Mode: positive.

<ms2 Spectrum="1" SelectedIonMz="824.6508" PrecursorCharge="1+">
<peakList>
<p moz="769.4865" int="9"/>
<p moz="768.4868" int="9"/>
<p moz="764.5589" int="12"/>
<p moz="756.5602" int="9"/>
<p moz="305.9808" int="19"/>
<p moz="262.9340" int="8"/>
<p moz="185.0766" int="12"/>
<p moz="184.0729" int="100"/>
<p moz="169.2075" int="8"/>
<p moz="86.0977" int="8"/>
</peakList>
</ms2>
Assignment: [M+H]+ of PC O-40:4, C48H90NO7P (rule-based lipid annotation). RT 9.3 min.

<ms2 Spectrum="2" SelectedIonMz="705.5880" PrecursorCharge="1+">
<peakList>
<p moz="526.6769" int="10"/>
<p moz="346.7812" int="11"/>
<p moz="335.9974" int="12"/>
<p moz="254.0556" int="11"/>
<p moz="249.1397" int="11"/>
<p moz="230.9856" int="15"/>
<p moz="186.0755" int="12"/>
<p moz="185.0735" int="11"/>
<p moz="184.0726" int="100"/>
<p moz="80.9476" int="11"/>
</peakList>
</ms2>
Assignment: Lipid: SM 34:0;O2 (C39H81N2O6P, [M+H]+). RT 10.4 min.

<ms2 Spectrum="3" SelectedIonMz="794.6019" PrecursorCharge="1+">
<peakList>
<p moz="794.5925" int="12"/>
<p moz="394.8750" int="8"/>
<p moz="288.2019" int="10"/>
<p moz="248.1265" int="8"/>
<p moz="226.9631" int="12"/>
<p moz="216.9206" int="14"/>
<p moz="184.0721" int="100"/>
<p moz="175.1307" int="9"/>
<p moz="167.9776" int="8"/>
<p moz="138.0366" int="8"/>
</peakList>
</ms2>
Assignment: [M+H]+ of PC O-38:5, C46H84NO7P (rule-based lipid annotation). Sum composition; the individual chains are not resolved. RT 11.3 min.
Peak formulas, by exact mass: 248.1265 C14H18NO3+

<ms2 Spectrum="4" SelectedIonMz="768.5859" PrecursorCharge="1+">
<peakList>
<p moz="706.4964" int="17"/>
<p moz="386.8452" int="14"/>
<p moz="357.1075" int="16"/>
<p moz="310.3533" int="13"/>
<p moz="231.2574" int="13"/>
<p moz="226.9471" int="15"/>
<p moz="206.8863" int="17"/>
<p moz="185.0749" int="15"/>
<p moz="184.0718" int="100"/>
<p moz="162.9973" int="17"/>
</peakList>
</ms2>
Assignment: ether phosphatidylcholine; PC O-36:4; C44H82NO7P; [M+H]+. RT 12.4 min.
Peak formulas, by exact mass: 357.1075 C16H22O7P+

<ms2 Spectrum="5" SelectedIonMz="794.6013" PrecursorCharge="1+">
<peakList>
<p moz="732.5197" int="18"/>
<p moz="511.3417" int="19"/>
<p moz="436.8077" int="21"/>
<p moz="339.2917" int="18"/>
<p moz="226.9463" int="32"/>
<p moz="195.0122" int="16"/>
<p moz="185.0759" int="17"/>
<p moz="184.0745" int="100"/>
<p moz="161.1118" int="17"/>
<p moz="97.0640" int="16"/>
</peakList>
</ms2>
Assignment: Level 3: PC O-38:5 | C46H84NO7P | [M+H]+. RT 12.6 min.
Peak formulas, by exact mass: 97.0640 C6H9O+; 339.2917 C24H37N+•; 511.3417 C28H50NO5P+•

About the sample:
Acquired on: maXis
Preparation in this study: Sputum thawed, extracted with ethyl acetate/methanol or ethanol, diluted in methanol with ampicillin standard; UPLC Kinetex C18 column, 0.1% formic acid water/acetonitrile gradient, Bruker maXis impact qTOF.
Run type: pooled QC
Method: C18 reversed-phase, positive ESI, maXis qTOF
Data set: Cross Sectional CF Sputum Samples
Keywords: cystic fibrosis, sputum
Repository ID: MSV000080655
